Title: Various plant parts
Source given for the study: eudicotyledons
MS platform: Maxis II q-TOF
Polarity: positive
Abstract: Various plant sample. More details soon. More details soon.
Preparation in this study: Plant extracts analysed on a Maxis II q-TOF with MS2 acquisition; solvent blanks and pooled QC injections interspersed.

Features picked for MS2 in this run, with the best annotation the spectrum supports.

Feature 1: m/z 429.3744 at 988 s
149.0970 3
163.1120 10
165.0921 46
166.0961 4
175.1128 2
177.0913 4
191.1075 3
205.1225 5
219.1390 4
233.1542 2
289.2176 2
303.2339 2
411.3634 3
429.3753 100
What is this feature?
Composition C29H49O2+; not identified further. Class: Prenol lipids.
Fragment ions: 149.0970: C10H13O+ | 163.1120: C11H15O+ | 165.0921: C10H13O2+ | 175.1128: C12H15O+ | 177.0913: C11H13O2+ | 191.1075: C12H15O2+ | 205.1225: C13H17O2+ | 219.1390: C14H19O2+ | 233.1542: C15H21O2+ | 289.2176: C19H29O2+ | 411.3634: C29H47O+ loss of H2O | 429.3753: C29H49O2+ precursor

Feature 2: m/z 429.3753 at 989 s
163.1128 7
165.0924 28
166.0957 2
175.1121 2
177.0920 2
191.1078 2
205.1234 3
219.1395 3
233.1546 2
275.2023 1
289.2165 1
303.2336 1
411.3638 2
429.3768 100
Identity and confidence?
Composition C29H49O2+; not identified further. Class: Prenol lipids.
Fragment ions: 163.1128: C11H15O+ | 165.0924: C10H13O2+ | 175.1121: C12H15O+ | 177.0920: C11H13O2+ | 191.1078: C12H15O2+ | 205.1234: C13H17O2+ | 219.1395: C14H19O2+ | 233.1546: C15H21O2+ | 275.2023: C18H27O2+ | 289.2165: C19H29O2+ | 303.2336: C20H31O2+ | 411.3638: C29H47O+ loss of H2O | 429.3768: C29H49O2+ precursor

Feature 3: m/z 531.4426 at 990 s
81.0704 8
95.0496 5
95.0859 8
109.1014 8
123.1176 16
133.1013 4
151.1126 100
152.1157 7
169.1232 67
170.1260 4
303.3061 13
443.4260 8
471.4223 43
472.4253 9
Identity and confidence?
Composition C34H59O4+; not identified further.
Fragment ions: 81.0704: C6H9+ | 95.0496: C6H7O+ | 95.0859: C7H11+ | 109.1014: C8H13+ | 151.1126: C10H15O+ | 169.1232: C10H17O2+ | 303.3061: C22H39+ | 443.4260: C31H55O+ loss of C3H4O3 | 471.4223: C32H55O2+ loss of C2H4O2

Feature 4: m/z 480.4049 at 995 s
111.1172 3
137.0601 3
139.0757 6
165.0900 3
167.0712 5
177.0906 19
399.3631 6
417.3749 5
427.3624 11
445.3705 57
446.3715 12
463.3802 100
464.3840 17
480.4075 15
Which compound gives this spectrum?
Composition C29H54NO4+; not identified further.
Fragment ions: 139.0757: C8H11O2+ | 167.0712: C9H11O3+ | 177.0906: C11H13O2+ | 399.3631: C28H47O+ loss of CH7NO3 | 417.3749: C28H49O2+ loss of CH5NO2 | 445.3705: C29H49O3+ loss of H2O + NH3 | 463.3802: C29H51O4+ loss of NH3 | 480.4075: C29H54NO4+ precursor

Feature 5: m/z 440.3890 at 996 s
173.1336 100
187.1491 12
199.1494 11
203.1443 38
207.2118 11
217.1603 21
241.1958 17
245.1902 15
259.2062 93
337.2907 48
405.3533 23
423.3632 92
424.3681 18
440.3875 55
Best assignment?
Ion formula probably C30H50NO+.
Fragment ions: 173.1336: C13H17+ | 187.1491: C14H19+ | 199.1494: C15H19+ | 203.1443: C14H19O+ | 207.2118: C15H27+ | 217.1603: C15H21O+ | 241.1958: C18H25+ | 245.1902: C17H25O+ | 259.2062: C18H27O+ | 337.2907: C25H37+ | 405.3533: C30H45+ loss of H2O + NH3 | 423.3632: C30H47O+ loss of NH3 | 440.3875: C30H50NO+ precursor

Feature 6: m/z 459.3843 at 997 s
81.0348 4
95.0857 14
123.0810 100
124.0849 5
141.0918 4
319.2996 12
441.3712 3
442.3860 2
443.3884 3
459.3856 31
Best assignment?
Composition C30H51O3+; not identified further.
Fragment ions: 95.0857: C7H11+ | 123.0810: C8H11O+ | 319.2996: C22H39O+ | 459.3856: C30H51O3+ precursor

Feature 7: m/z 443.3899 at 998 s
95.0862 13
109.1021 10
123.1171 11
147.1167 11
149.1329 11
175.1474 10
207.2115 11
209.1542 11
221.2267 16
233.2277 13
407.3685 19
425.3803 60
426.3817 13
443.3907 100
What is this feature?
Composition C30H51O2+; not identified further.
Fragment ions: 95.0862: C7H11+ | 109.1021: C8H13+ | 207.2115: C15H27+ | 209.1542: C13H21O2+ | 221.2267: C16H29+ | 233.2277: C17H29+ | 407.3685: C30H47+ loss of 2 H2O | 425.3803: C30H49O+ loss of H2O | 443.3907: C30H51O2+ precursor

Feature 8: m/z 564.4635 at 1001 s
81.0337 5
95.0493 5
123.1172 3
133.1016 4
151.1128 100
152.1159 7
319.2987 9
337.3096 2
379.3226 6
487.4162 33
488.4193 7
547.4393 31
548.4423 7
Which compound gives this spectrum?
Ion C34H62NO5+, likely [M+NH4]+ of C34H58O5; structure open.
Fragment ions: 81.0337: C5H5O+ | 95.0493: C6H7O+ | 151.1128: C10H15O+ | 319.2987: C22H39O+ | 379.3226: C24H43O3+ | 487.4162: C32H55O3+ loss of C2H7NO2 | 547.4393: C34H59O5+ loss of NH3

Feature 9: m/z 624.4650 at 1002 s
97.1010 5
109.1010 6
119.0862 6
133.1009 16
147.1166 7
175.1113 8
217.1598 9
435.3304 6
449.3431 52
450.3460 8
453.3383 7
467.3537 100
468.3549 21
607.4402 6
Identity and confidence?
Ion C39H62NO5+, likely [M+NH4]+ of C39H58O5; structure open. Class: Prenol lipids.
Fragment ions: 97.1010: C7H13+ | 109.1010: C8H13+ | 119.0862: C9H11+ | 175.1113: C12H15O+ | 217.1598: C15H21O+ | 435.3304: C30H43O2+ | 449.3431: C31H45O2+ | 453.3383: C30H45O3+ | 467.3537: C31H47O3+ | 607.4402: C39H59O5+ loss of NH3

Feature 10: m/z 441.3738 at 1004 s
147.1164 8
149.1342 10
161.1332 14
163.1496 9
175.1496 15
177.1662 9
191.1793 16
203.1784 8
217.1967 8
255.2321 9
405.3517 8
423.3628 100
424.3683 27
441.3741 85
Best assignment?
Composition C30H49O2+; not identified further.
Fragment ions: 191.1793: C14H23+ | 217.1967: C16H25+ | 255.2321: C16H31O2+ | 405.3517: C30H45+ loss of 2 H2O | 423.3628: C30H47O+ loss of H2O | 441.3741: C30H49O2+ precursor

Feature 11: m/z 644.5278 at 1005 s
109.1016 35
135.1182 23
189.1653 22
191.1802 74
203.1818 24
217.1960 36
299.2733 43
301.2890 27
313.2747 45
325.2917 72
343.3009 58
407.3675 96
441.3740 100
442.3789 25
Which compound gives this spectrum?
Ion C40H70NO5+, likely [M+NH4]+ of C40H66O5; structure open. Class: Prenol lipids.
Fragment ions: 109.1016: C8H13+ | 189.1653: C14H21+ | 191.1802: C14H23+ | 217.1960: C16H25+ | 299.2733: C22H35+ | 301.2890: C22H37+ | 313.2747: C19H37O3+ | 325.2917: C24H37+ | 343.3009: C24H39O+ | 407.3675: C30H47+ | 441.3740: C30H49O2+

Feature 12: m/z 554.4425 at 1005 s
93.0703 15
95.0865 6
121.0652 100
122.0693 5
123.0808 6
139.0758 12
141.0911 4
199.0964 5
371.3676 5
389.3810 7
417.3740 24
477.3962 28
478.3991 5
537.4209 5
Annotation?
Ion C32H60NO6+, likely [M+NH4]+ of C32H56O6; structure open.
Fragment ions: 93.0703: C7H9+ | 95.0865: C7H11+ | 121.0652: C8H9O+ | 123.0808: C8H11O+ | 139.0758: C8H11O2+ | 141.0911: C8H13O2+ | 199.0964: C10H15O4+ | 371.3676: C27H47+ | 389.3810: C27H49O+ | 417.3740: C28H49O2+ | 477.3962: C30H53O4+ loss of C2H7NO2

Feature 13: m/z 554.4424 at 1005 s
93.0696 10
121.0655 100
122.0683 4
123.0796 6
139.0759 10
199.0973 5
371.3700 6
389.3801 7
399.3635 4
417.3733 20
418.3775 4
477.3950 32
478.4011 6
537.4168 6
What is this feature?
Ion C32H60NO6+, likely [M+NH4]+ of C32H56O6; structure open.
Fragment ions: 93.0696: C7H9+ | 121.0655: C8H9O+ | 139.0759: C8H11O2+ | 199.0973: C10H15O4+ | 371.3700: C27H47+ | 389.3801: C27H49O+ | 417.3733: C28H49O2+ | 477.3950: C30H53O4+ loss of C2H7NO2 | 537.4168: C32H57O6+ loss of NH3

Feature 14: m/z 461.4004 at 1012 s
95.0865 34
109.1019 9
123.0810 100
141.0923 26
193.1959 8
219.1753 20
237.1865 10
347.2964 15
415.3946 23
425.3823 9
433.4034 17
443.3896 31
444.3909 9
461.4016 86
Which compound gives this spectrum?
Composition C30H53O3+; not identified further.
Fragment ions: 95.0865: C7H11+ | 109.1019: C8H13+ | 123.0810: C8H11O+ | 141.0923: C8H13O2+ | 193.1959: C14H25+ | 219.1753: C15H23O+ | 237.1865: C15H25O2+ | 347.2964: C23H39O2+ | 415.3946: C29H51O+ loss of CH2O2 | 425.3823: C30H49O+ loss of 2 H2O | 433.4034: C29H53O2+ loss of CO | 443.3896: C30H51O2+ loss of H2O | 461.4016: C30H53O3+ precursor

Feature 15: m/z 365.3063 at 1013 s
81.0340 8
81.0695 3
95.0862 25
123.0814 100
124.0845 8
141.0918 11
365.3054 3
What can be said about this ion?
Precursor ion composition C23H41O3+; no structure assigned.
Fragment ions: 81.0340: C5H5O+ | 95.0862: C7H11+ | 123.0814: C8H11O+ | 141.0918: C8H13O2+ | 365.3054: C23H41O3+ precursor

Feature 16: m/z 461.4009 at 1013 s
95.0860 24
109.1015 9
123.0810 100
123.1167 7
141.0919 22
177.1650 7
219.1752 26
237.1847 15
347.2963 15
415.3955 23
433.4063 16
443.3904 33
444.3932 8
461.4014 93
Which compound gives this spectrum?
Composition C30H53O3+; not identified further.
Fragment ions: 95.0860: C7H11+ | 109.1015: C8H13+ | 123.0810: C8H11O+ | 141.0919: C8H13O2+ | 177.1650: C13H21+ | 219.1752: C15H23O+ | 237.1847: C15H25O2+ | 347.2963: C23H39O2+ | 415.3955: C29H51O+ loss of CH2O2 | 433.4063: C29H53O2+ loss of CO | 443.3904: C30H51O2+ loss of H2O | 461.4014: C30H53O3+ precursor

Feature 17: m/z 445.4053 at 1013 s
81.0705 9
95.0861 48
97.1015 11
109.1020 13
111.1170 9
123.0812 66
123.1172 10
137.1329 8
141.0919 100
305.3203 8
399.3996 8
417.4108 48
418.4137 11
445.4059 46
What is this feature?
Composition C30H53O2+; not identified further.
Fragment ions: 81.0705: C6H9+ | 95.0861: C7H11+ | 97.1015: C7H13+ | 109.1020: C8H13+ | 111.1170: C8H15+ | 123.0812: C8H11O+ | 137.1329: C10H17+ | 141.0919: C8H13O2+ | 305.3203: C22H41+ | 399.3996: C29H51+ loss of CH2O2 | 417.4108: C29H53O+ loss of CO | 445.4059: C30H53O2+ precursor

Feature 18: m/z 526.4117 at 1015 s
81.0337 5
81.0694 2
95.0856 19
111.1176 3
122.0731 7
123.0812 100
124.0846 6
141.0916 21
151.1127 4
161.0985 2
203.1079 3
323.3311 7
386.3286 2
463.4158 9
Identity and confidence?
Unassigned.

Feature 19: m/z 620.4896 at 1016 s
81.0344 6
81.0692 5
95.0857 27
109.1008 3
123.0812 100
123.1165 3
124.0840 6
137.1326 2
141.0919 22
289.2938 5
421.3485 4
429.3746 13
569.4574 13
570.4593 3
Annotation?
Ion C37H66NO6+, likely [M+NH4]+ of C37H62O6; structure open.
Fragment ions: 81.0344: C5H5O+ | 81.0692: C6H9+ | 95.0857: C7H11+ | 123.0812: C8H11O+ | 141.0919: C8H13O2+ | 429.3746: C29H49O2+

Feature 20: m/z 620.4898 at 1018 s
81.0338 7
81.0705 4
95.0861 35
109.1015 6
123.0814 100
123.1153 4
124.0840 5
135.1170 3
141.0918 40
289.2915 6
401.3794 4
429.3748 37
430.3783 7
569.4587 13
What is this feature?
Ion C37H66NO6+, likely [M+NH4]+ of C37H62O6; structure open.
Fragment ions: 81.0338: C5H5O+ | 81.0705: C6H9+ | 95.0861: C7H11+ | 109.1015: C8H13+ | 123.0814: C8H11O+ | 141.0918: C8H13O2+ | 289.2915: C21H37+ | 401.3794: C28H49O+ | 429.3748: C29H49O2+

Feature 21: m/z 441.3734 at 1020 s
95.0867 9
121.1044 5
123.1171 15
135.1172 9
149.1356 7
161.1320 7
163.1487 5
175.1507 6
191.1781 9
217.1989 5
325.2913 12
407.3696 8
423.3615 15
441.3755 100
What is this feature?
Composition C30H49O2+; not identified further.
Fragment ions: 95.0867: C7H11+ | 325.2913: C24H37+ | 423.3615: C30H47O+ loss of H2O | 441.3755: C30H49O2+ precursor

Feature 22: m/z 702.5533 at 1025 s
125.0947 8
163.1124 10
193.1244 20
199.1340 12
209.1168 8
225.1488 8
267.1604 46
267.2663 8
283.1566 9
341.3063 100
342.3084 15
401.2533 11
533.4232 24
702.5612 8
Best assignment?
Not annotated.

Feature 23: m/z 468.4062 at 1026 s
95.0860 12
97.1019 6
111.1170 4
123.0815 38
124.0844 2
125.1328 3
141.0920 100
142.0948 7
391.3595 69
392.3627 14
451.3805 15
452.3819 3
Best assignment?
Composition C28H54NO4+; not identified further.
Fragment ions: 95.0860: C7H11+ | 97.1019: C7H13+ | 111.1170: C8H15+ | 123.0815: C8H11O+ | 141.0920: C8H13O2+ | 391.3595: C26H47O2+ loss of C2H7NO2 | 451.3805: C28H51O4+ loss of NH3

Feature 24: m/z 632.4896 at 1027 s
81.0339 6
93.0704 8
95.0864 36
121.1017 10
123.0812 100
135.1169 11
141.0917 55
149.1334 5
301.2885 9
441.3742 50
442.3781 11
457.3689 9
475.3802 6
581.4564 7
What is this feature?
Ion C38H66NO6+, likely [M+NH4]+ of C38H62O6; structure open.
Fragment ions: 81.0339: C5H5O+ | 93.0704: C7H9+ | 95.0864: C7H11+ | 123.0812: C8H11O+ | 141.0917: C8H13O2+ | 301.2885: C22H37+ | 441.3742: C30H49O2+ | 457.3689: C30H49O3+ | 475.3802: C30H51O4+

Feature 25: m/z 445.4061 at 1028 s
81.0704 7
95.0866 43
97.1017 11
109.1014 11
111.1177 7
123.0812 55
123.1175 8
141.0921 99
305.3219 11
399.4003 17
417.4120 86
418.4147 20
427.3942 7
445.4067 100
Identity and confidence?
Composition C30H53O2+; not identified further.
Fragment ions: 81.0704: C6H9+ | 95.0866: C7H11+ | 97.1017: C7H13+ | 109.1014: C8H13+ | 111.1177: C8H15+ | 123.0812: C8H11O+ | 141.0921: C8H13O2+ | 305.3219: C22H41+ | 399.4003: C29H51+ loss of CH2O2 | 417.4120: C29H53O+ loss of CO | 427.3942: C30H51O+ loss of H2O | 445.4067: C30H53O2+ precursor

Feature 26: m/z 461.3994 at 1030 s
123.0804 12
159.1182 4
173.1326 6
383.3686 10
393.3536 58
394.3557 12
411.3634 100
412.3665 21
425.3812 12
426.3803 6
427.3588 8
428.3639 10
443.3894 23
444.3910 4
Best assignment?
Composition C30H53O3+; not identified further. Class: Steroids and steroid derivatives.
Fragment ions: 123.0804: C8H11O+ | 173.1326: C13H17+ | 383.3686: C28H47+ loss of C2H6O3 | 393.3536: C29H45+ loss of CH8O3 | 411.3634: C29H47O+ loss of CH6O2 | 425.3812: C30H49O+ loss of 2 H2O | 427.3588: C29H47O2+ loss of CH6O | 443.3894: C30H51O2+ loss of H2O

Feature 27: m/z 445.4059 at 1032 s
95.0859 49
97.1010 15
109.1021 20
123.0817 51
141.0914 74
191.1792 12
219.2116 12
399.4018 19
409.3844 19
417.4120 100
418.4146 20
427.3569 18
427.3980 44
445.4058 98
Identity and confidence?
Composition C30H53O2+; not identified further.
Fragment ions: 95.0859: C7H11+ | 97.1010: C7H13+ | 109.1021: C8H13+ | 123.0817: C8H11O+ | 141.0914: C8H13O2+ | 191.1792: C14H23+ | 219.2116: C16H27+ | 399.4018: C29H51+ loss of CH2O2 | 409.3844: C30H49+ loss of 2 H2O | 417.4120: C29H53O+ loss of CO | 427.3980: C30H51O+ loss of H2O | 445.4058: C30H53O2+ precursor

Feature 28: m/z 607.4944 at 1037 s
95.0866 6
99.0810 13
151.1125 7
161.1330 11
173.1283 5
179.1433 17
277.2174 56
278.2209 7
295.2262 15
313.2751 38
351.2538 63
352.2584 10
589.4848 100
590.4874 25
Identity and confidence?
Ion formula probably C37H67O6+.
Fragment ions: 95.0866: C7H11+ | 99.0810: C6H11O+ | 151.1125: C10H15O+ | 179.1433: C12H19O+ | 277.2174: C18H29O2+ | 295.2262: C18H31O3+ | 313.2751: C19H37O3+ | 351.2538: C21H35O4+ | 589.4848: C37H65O5+ loss of H2O

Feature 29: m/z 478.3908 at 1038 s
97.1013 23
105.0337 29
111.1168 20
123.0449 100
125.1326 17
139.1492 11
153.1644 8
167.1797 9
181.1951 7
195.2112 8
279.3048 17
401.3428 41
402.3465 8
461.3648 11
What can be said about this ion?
Ion C29H52NO4+, likely [M+NH4]+ of C29H48O4; structure open.
Fragment ions: 97.1013: C7H13+ | 105.0337: C7H5O+ | 111.1168: C8H15+ | 123.0449: C7H7O2+ | 125.1326: C9H17+ | 139.1492: C10H19+ | 153.1644: C11H21+ | 167.1797: C12H23+ | 181.1951: C13H25+ | 195.2112: C14H27+ | 279.3048: C20H39+ | 401.3428: C27H45O2+ loss of C2H7NO2 | 461.3648: C29H49O4+ loss of NH3

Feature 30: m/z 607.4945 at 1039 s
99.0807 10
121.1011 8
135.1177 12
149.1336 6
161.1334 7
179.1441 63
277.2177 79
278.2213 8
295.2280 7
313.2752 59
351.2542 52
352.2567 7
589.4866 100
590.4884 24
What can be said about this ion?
Ion formula probably C37H67O6+.
Fragment ions: 99.0807: C6H11O+ | 179.1441: C12H19O+ | 277.2177: C18H29O2+ | 295.2280: C18H31O3+ | 313.2752: C19H37O3+ | 351.2542: C21H35O4+ | 589.4866: C37H65O5+ loss of H2O

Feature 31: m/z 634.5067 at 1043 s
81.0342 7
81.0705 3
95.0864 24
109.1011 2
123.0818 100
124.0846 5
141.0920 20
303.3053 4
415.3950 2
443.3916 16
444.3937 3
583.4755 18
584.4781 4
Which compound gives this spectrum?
Ion C38H68NO6+, likely [M+NH4]+ of C38H64O6; structure open.
Fragment ions: 81.0342: C5H5O+ | 95.0864: C7H11+ | 123.0818: C8H11O+ | 141.0920: C8H13O2+ | 443.3916: C30H51O2+

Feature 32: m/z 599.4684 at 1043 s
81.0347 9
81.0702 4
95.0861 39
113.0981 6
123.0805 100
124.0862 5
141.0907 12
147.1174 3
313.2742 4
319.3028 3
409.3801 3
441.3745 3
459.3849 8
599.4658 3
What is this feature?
Composition C38H63O5+; not identified further.
Fragment ions: 81.0347: C5H5O+ | 95.0861: C7H11+ | 123.0805: C8H11O+ | 141.0907: C8H13O2+ | 459.3849: C30H51O3+ | 599.4658: C38H63O5+ precursor

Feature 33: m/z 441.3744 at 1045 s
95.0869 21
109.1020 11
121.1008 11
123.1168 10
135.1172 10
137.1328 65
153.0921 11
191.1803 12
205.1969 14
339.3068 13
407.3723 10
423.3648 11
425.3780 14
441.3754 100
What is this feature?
Composition C30H49O2+; not identified further. Class: Prenol lipids.
Fragment ions: 95.0869: C7H11+ | 109.1020: C8H13+ | 137.1328: C10H17+ | 153.0921: C9H13O2+ | 191.1803: C14H23+ | 205.1969: C15H25+ | 339.3068: C25H39+ | 423.3648: C30H47O+ loss of H2O | 441.3754: C30H49O2+ precursor
